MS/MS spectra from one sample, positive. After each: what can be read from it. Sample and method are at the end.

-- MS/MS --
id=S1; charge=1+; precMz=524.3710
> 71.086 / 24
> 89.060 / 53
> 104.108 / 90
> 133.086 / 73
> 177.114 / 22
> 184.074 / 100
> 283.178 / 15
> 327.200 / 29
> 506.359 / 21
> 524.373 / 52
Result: [M+H]+ of LPC 18:0, C26H54NO7P (rule-based lipid annotation). RT = 1274 s.
Annotated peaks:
- 71.086 C5H11+
- 104.108 C5H14NO+
- 184.074 C5H15NO4P+
- 283.178 C15H25NO4+•
- 506.359 C26H53NO6P+
- 524.373 precursor

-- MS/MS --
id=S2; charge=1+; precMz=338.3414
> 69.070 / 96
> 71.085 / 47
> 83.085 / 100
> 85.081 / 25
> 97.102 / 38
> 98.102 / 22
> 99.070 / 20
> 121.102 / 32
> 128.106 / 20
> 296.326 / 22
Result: Composition C22H44NO+; not identified further. RT = 1253 s.
Annotated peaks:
- 69.070 C5H9+
- 71.085 C5H11+
- 83.085 C6H11+
- 128.106 C7H14NO+

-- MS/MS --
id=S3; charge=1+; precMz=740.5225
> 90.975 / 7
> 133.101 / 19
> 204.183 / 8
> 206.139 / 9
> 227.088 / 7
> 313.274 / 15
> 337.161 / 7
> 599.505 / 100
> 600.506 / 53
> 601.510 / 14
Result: Lipid: PE 36:4 (C41H74NO8P, [M+H]+). RT = 1320 s.
Annotated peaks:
- 133.101 C10H13+
- 206.139 C9H20NO4+
- 313.274 C19H37O3+
- 599.505 C39H67O4+

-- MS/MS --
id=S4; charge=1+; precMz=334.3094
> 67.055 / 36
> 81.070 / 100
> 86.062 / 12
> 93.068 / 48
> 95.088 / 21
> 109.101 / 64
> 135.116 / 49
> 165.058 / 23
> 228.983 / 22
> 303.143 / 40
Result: Composition C22H40NO+; not identified further. RT = 1304 s.
Annotated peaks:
- 67.055 C5H7+
- 81.070 C6H9+
- 109.101 C8H13+
- 135.116 C10H15+

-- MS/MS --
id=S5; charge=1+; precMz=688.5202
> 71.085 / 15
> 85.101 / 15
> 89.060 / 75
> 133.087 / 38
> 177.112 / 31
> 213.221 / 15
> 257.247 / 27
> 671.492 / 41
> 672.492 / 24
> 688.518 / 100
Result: Ion C34H74NO12+, likely [M+NH4]+ of C34H70O12; structure open. Class: Organooxygen compounds. RT = 1255 s.
Annotated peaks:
- 71.085 C5H11+
- 85.101 C6H13+
- 89.060 C4H9O2+
- 133.087 C6H13O3+
- 177.112 C8H17O4+
- 213.221 C14H29O+
- 257.247 C16H33O2+
- 671.492 C34H71O12+
- 688.518 precursor
Chance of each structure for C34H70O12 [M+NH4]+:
- CCCCCCCCCCCCOCCOCCOCCOCCOCCOCCOCCOCCOCCOCCOCCO, p=0.48
- not listed, p=0.52

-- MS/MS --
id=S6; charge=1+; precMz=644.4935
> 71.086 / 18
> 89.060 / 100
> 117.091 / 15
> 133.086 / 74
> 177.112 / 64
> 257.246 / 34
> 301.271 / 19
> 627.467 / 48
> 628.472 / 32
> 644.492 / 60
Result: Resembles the [M+NH4]+ spectrum of Polidocanol (CCCCCCCCCCCCOCCOCCOCCOCCOCCOCCOCCOCCOCCO, m/z 600.4681); the precursor differs by +C2H4O. (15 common, 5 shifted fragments) Formula C32H66O11, [M+NH4]+. The formula is firmer than the structure. RT = 1258 s.
Annotated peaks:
- 71.086 C5H11+
- 89.060 C4H9O2+
- 117.091 C6H13O2+
- 133.086 C6H13O3+
- 177.112 C8H17O4+
- 257.246 C16H33O2+
- 627.467 C32H67O11+
- 644.492 precursor

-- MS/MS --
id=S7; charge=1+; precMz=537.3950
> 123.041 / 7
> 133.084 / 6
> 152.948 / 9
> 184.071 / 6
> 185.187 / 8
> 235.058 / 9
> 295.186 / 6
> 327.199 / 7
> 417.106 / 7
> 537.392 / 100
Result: Not annotated. RT = 1290 s

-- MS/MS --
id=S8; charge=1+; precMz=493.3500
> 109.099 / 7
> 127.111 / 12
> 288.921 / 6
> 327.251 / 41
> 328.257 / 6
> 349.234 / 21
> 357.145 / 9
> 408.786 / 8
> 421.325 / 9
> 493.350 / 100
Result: Best ion formula, uncertain: C27H50NaO6+. RT = 1331 s.
Annotated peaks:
- 127.111 C8H15O+
- 349.234 C19H34NaO4+
- 493.350 precursor

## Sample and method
Organism: Homo sapiens
Mass spectrometer: 6540 Q-TOF LC/MS
Preparation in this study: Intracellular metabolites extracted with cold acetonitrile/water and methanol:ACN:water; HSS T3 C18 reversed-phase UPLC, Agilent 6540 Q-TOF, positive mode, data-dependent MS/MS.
Treatment: unstimulated control
Material: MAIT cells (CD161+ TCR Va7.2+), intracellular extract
Time: 16 h
Data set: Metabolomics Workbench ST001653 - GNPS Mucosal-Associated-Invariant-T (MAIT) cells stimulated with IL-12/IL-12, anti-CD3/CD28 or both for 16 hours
